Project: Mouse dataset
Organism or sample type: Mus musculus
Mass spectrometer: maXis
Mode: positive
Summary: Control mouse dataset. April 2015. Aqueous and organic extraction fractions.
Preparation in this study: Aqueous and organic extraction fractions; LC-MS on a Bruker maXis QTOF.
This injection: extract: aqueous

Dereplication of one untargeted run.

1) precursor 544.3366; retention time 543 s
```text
(98.987,6)
(104.107,28) = C5H14NO+
(121.104,6)
(124.999,13)
(146.981,23) = C2H5NaO4P+
(184.073,100)
(185.078,7)
(256.000,5)
(292.304,7)
(339.286,18)
(340.285,5)
(441.238,6) = C21H39NaO6P+
(483.246,6)
(485.261,88) = C23H43NaO7P+ (C3H9N lost)
(486.269,28)
(495.231,6)
(502.291,5) = C23H46NNaO7P+ (C3H6 lost)
(544.338,28) = precursor
```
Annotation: Composition C26H52NNaO7P+; not identified further. Class: Glycerophospholipids. Confidence 1.00.

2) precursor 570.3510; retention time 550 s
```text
(104.107,44) = C5H14NO+
(146.980,17) = C2H5NaO4P+
(161.034,7) = C4H11NaO3P+
(163.152,14)
(184.072,100)
(185.076,11)
(203.174,10)
(216.984,10)
(375.146,8)
(389.309,14)
(435.262,8)
(450.182,8)
(475.213,10)
(477.221,11)
(483.224,8)
(511.279,58) = C25H45NaO7P+ (C3H9N lost)
(512.283,14)
(568.331,9)
```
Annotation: Composition C28H54NNaO7P+; not identified further. Class: Glycerophospholipids. Another ion of the same compound would help confirm this. Confidence 0.92.

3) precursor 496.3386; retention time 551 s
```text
(104.107,25) = C5H14NO+
(125.000,9) = C2H6O4P+
(184.073,100) = C5H15NO4P+
(185.076,10)
(313.273,10) = C19H37O3+
(496.337,15) = precursor
```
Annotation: Level 3: LPC 16:0 | C24H50NO7P | [M+H]+.

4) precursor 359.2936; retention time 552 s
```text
(93.070,26)
(95.085,60) = C7H11+
(107.085,45) = C8H11+
(109.100,38) = C8H13+
(121.100,29) = C9H13+
(135.116,100) = C10H15+
(145.101,28) = C11H13+
(149.131,82) = C11H17+
(151.110,26)
(161.131,26) = C12H17+
(163.148,56) = C12H19+
(167.105,27)
(181.121,28) = C11H17O2+
(189.161,32)
(195.137,36) = C12H19O2+
(217.193,26) = C16H25+
(263.197,29)
(359.292,37) = precursor
```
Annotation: Lithocholic acid, C24H40O3, [M+H-H2O]+, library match (level 2). SMILES C(C)(CCC(=O)O)C1CCC2C3CCC4CC(O)CCC4(C)C3CCC12C. Class: Lipids and lipid-like molecules / Steroids and steroid derivatives.

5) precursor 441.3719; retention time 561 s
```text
(105.069,42) = C8H9+
(107.084,40)
(119.084,59) = C9H11+
(133.101,39) = C10H13+
(135.116,69) = C10H15+
(149.133,62) = C11H17+
(161.132,62) = C12H17+
(163.148,72) = C12H19+
(173.131,37) = C13H17+
(175.148,55) = C13H19+
(177.162,52)
(191.179,44) = C14H23+
(201.163,44) = C15H21+
(203.178,100) = C15H23+
(215.177,63) = C16H23+
(229.193,59) = C17H25+
(247.205,44) = C17H27O+
(423.359,40) = C30H47O+ (H2O lost)
```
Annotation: Composition C30H49O2+; not identified further. Class: Prenol lipids. Confidence 1.00.

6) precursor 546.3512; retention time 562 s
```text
(104.107,23) = C5H14NO+
(146.981,28) = C2H5NaO4P+
(184.073,10)
(341.303,21) = C21H41O3+
(342.309,5)
(443.251,5) = C21H41NaO6P+
(477.229,5)
(485.264,4)
(487.278,100) = C23H45NaO7P+ (C3H9N lost)
(488.283,25)
(546.352,20) = precursor
```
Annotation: Level 3: C26H54NO7P | [M+Na]+ | LPC 18:0 or isomer. Belongs to lysophosphatidylcholine.

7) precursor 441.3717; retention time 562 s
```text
(119.085,46) = C9H11+
(121.102,37)
(133.100,55) = C10H13+
(135.116,69) = C10H15+
(147.118,45)
(149.132,47) = C11H17+
(159.116,44) = C12H15+
(161.132,62) = C12H17+
(163.148,100) = C12H19+
(175.148,40) = C13H19+
(177.162,39) = C13H21+
(189.163,73) = C14H21+
(201.161,54)
(203.178,91) = C15H23+
(215.179,42) = C16H23+
(217.196,39)
(229.194,85) = C17H25+
(423.362,65) = C30H47O+ (H2O lost)
```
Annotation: Composition C30H49O2+; not identified further. Class: Prenol lipids. Confidence 1.00.

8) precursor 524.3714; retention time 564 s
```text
(104.107,19) = C5H14NO+
(125.000,6) = C2H6O4P+
(184.074,100) = C5H15NO4P+
(185.076,5)
(341.304,18) = C21H41O3+
(506.358,4) = C26H53NO6P+ (H2O lost)
(524.370,14) = precursor
```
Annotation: [M+H]+ of LPC 18:0, C26H54NO7P (rule-based lipid annotation).

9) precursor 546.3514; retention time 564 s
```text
(104.107,25) = C5H14NO+
(146.981,18) = C2H5NaO4P+
(184.073,9)
(341.304,21) = C21H41O3+
(342.310,4)
(477.225,4)
(487.278,100) = C23H45NaO7P+ (C3H9N lost)
(488.281,30)
(489.283,6)
(546.351,17) = precursor
```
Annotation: Level 3: C26H54NO7P | [M+Na]+ | LPC 18:0 or isomer. Class: lysophosphatidylcholine.

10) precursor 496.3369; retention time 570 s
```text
(98.985,7) = H4O4P+
(104.108,19) = C5H14NO+
(124.998,14)
(163.015,6) = C5H8O4P+
(166.058,7)
(183.847,7)
(184.073,100) = C5H15NO4P+
(186.074,7)
(200.045,7) = C8H11NO3P+
(201.170,7)
(262.118,7) = C11H21NO4P+
(272.011,8)
(313.270,16)
(326.262,9)
(419.244,9)
(477.225,9)
(494.279,6)
(496.334,32) = precursor
```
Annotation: LPC 16:0, C24H50NO7P, [M+H]+; lysophosphatidylcholine by its class-specific fragments.

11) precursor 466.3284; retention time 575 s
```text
(155.010,12) = C3H8O5P+
(294.315,100) = C20H40N+
(295.316,26)
(312.325,25) = C20H42NO+
(313.328,8)
(392.291,5) = C20H43NO4P+ (C3H6O2 lost)
(448.317,6) = C23H47NO5P+ (H2O lost)
(466.327,10) = precursor
```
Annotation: C23H49NO6P+; most likely C23H48NO6P as [M+H]+. No structure assigned. Class: Glycerophospholipids. Confidence 0.98.
Candidates for C23H48NO6P [M+H]+, with the chance of each: CCCCCCCCC=CCCCCCCCCNCCOP(=O)(O)OCC(O)CO (in silico) (9%) | not listed (91%)

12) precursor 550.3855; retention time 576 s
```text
(104.106,16) = C5H14NO+
(124.999,6) = C2H6O4P+
(184.072,100) = C5H15NO4P+
(185.073,7)
(258.112,4)
(367.316,7)
(532.370,5)
(550.383,16)
```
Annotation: lysophosphatidylcholine; LPC 20:1; C28H56NO7P; [M+H]+.

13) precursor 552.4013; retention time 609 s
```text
(97.097,4)
(104.107,18) = C5H14NO+
(105.108,4)
(109.101,6) = C8H13+
(125.001,12)
(155.011,10)
(173.023,5)
(184.073,100) = C5H15NO4P+
(185.074,9)
(258.110,12) = C8H21NO6P+
(369.338,42) = C26H43N+•
(370.339,8)
(382.336,6)
(449.320,5) = C27H46O3P+
(532.384,5)
(534.390,12) = C28H57NO6P+ (H2O lost)
(539.997,4)
(552.401,21) = precursor
```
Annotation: [M+H]+ of LPC 20:0, C28H58NO7P (rule-based lipid annotation).

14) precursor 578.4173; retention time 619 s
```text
(104.108,14) = C5H14NO+
(105.112,7)
(155.015,8)
(184.073,100) = C5H15NO4P+
(185.074,8)
(267.162,50) = C18H21NO+•
(268.168,7)
(285.173,52) = C18H23NO2+•
(286.176,8)
(303.182,33) = C18H25NO3+•
(304.182,14)
(321.320,7)
(326.193,9)
(395.347,29)
(396.355,11)
(535.265,8)
(575.404,6)
(578.419,36) = precursor
```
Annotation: [M+H]+ of LPC 22:1, C30H60NO7P (rule-based lipid annotation). The chain is known only by its carbons and double bonds.

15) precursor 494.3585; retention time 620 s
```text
(142.028,4)
(155.009,7)
(184.073,8) = C5H15NO4P+
(285.178,13)
(303.182,6)
(322.345,100) = C22H44N+
(323.349,28)
(324.348,5)
(340.355,29) = C22H46NO+
(341.358,11)
(420.321,11) = C22H47NO4P+ (C3H6O2 lost)
(476.347,6) = C25H51NO5P+ (H2O lost)
(477.351,7)
(489.248,4)
(494.358,9) = precursor
```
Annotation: Lipid LPE O-20:1 (C25H52NO6P, [M+H]+); chains and positions are not fixed. Confidence 0.92.

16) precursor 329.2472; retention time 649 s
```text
(105.070,87) = C8H9+
(107.085,46) = C8H11+
(117.069,50) = C9H9+
(119.086,61) = C9H11+
(131.085,57) = C10H11+
(133.100,62) = C10H13+
(135.116,42) = C10H15+
(143.085,39) = C11H11+
(145.101,100) = C11H13+
(147.116,89) = C11H15+
(157.100,39)
(159.116,59) = C12H15+
(161.133,42) = C12H17+
(173.131,65) = C13H17+
(175.147,41) = C13H19+
(185.132,30) = C14H17+
(215.177,33)
(329.245,92) = precursor
```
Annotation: Tentative: FA 22:6 (C22H32O2, [M+H]+). Belongs to fatty acid.

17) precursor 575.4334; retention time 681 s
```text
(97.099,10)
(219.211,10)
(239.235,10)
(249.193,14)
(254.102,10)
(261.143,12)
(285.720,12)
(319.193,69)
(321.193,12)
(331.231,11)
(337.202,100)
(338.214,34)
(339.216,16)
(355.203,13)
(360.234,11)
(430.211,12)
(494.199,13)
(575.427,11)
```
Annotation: No annotation.

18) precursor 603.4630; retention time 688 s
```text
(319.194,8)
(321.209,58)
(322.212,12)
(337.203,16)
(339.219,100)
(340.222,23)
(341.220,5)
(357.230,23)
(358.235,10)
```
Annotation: Unassigned.

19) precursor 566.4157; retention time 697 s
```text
(109.101,24) = C8H13+
(111.083,14)
(121.099,37)
(135.118,23)
(139.108,15)
(149.130,17)
(163.151,16)
(165.164,18) = C12H21+
(177.163,14) = C13H21+
(191.175,13)
(241.249,14)
(247.238,45)
(265.253,47) = C18H33O+
(283.259,18)
(371.224,15)
(394.401,33) = C26H52NO+
(425.396,100) = C27H53O3+
(426.406,30)
```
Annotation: lysophosphatidylethanolamine; LPE 24:0; C29H60NO7P; [M+H]+. The spectrum gives chain length, not branching or attachment site.

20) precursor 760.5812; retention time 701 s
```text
(149.013,8)
(178.096,6)
(184.072,100) = C5H15NO4P+
(185.072,12)
(186.075,14)
(242.147,8)
(256.994,6)
(319.020,6)
(356.079,6)
(372.219,6)
(391.161,6)
(393.281,7)
(400.191,6)
(451.001,6)
(619.610,6)
(694.563,6)
(738.016,7)
(760.576,9) = precursor
```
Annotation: Lipid: PC 34:1 (C42H82NO8P, [M+H]+).

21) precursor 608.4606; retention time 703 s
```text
(104.106,14) = C5H14NO+
(125.001,9)
(155.008,11)
(158.046,6)
(184.073,100) = C5H15NO4P+
(185.075,11)
(327.225,6)
(328.230,6)
(332.708,7)
(362.776,5)
(365.240,6)
(422.314,5)
(423.388,7)
(425.395,21) = C27H53O3+
(426.397,7)
(436.386,6)
(590.460,9)
(608.463,41) = precursor
```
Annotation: lysophosphatidylcholine; LPC 24:0; C32H66NO7P; [M+H]+.

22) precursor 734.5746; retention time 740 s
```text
(184.073,35)
(252.266,12)
(264.267,32) = C18H34N+
(265.252,8) = C18H33O+
(272.257,12) = C16H34NO2+
(282.278,75) = C18H36NO+
(283.281,15)
(300.289,35) = C18H38NO2+
(301.290,10)
(314.271,8)
(318.298,6) = C18H40NO3+
(536.502,28) = C34H66NO3+
(537.503,9)
(554.512,100) = C34H68NO4+
(555.514,42)
(556.518,14)
(572.521,54) = C34H70NO5+
(573.525,25)
```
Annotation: C40H79NO10, [M+H]+: HexCer 34:0;O4 or an isomer (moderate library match). Belongs to hexosylceramide.

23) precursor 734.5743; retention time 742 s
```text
(184.073,23) = C9H12O4+•
(252.264,6)
(264.266,21)
(265.253,10) = C18H33O+
(272.256,12) = C16H34NO2+
(282.278,52) = C18H36NO+
(283.283,12)
(300.288,29) = C18H38NO2+
(301.289,5)
(318.303,10)
(518.500,6)
(536.502,24) = C34H66NO3+
(537.505,9)
(554.512,100) = C34H68NO4+
(555.515,39)
(556.517,9)
(572.521,48) = C34H70NO5+
(573.527,21)
```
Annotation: C40H80NO10+; most likely C40H79NO10 as [M+H]+. No structure assigned. Class: Sphingolipids. Confidence 0.97.

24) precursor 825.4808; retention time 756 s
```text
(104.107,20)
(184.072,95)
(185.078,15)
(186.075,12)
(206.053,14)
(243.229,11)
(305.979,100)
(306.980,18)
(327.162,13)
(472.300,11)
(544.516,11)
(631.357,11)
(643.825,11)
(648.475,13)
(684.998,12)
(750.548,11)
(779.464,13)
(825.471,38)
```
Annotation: No confident match or formula.

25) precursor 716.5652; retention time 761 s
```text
(184.073,20) = C9H12O4+•
(252.267,23) = C17H34N+
(264.268,100) = C18H34N+
(265.271,18)
(266.274,6)
(272.257,8) = C16H34NO2+
(282.277,16) = C18H36NO+
(506.485,13)
(518.489,24) = C34H64NO2+
(519.493,8)
(520.501,8)
(536.501,19) = C34H66NO3+
(537.505,8)
(538.517,5)
(698.560,6) = C40H76NO8+ (H2O lost)
(699.569,4)
```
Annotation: C40H77NO9, [M+H]+: HexCer 34:1;O3 or an isomer (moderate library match). Class: hexosylceramide.

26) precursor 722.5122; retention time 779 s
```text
(117.068,10)
(119.084,18) = C9H11+
(147.120,14)
(155.010,15) = C3H8O5P+
(159.115,23)
(184.073,51) = C5H15NO4P+
(185.077,19)
(201.164,18) = C15H21+
(266.283,17) = C18H36N+
(267.214,16)
(279.266,21) = C19H35O+
(359.256,100) = C23H35O3+
(360.261,14)
(361.271,15) = C23H37O3+
(364.260,37)
(542.474,12)
(581.494,20) = C39H65O3+
(666.481,23) = C38H69NO6P+ (C3H4O lost)
```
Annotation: Composition C41H73NO7P+; not identified further. Class: Glycerophospholipids. Confidence 0.97.

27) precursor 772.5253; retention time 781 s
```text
(107.088,7)
(119.087,11)
(128.060,10)
(131.083,6)
(147.119,11)
(171.123,7)
(184.072,100) = C5H15NO4P+
(186.079,9)
(204.083,6)
(205.091,6)
(290.285,11) = C20H36N+
(385.269,46) = C18H42O6P+
(387.273,6)
(388.255,19)
(507.167,6)
(629.535,6)
(631.517,9) = C40H72O3P+
(770.580,6)
```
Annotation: Composition C45H75NO7P+; not identified further. Class: Glycerophospholipids. Confidence 0.97.

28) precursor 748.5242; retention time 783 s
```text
(95.085,8) = C7H11+
(105.068,8)
(107.090,12)
(175.153,9)
(184.072,100) = C5H15NO4P+
(185.077,18)
(203.176,10)
(279.268,8) = C19H35O+
(290.288,8)
(359.257,7) = C23H35O3+
(361.272,53) = C23H37O3+
(362.275,17)
(388.257,21)
(566.552,7)
(605.536,7)
(607.501,11)
(609.501,9) = C37H70O4P+
(745.540,8)
```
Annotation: Composition C43H75NO7P+; not identified further. Class: Glycerophospholipids. Confidence 0.99.

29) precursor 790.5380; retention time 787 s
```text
(184.073,100) = C5H15NO4P+
(185.077,13)
(186.074,4)
(201.163,5) = C15H21+
(265.254,4)
(308.292,7) = C20H38NO+
(339.284,8)
(649.516,36) = C43H69O4+
(650.520,14)
(651.524,6)
(786.603,4)
(788.603,8)
```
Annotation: Composition C45H77NO8P+; not identified further. Class: Glycerophospholipids. Confidence 1.00.
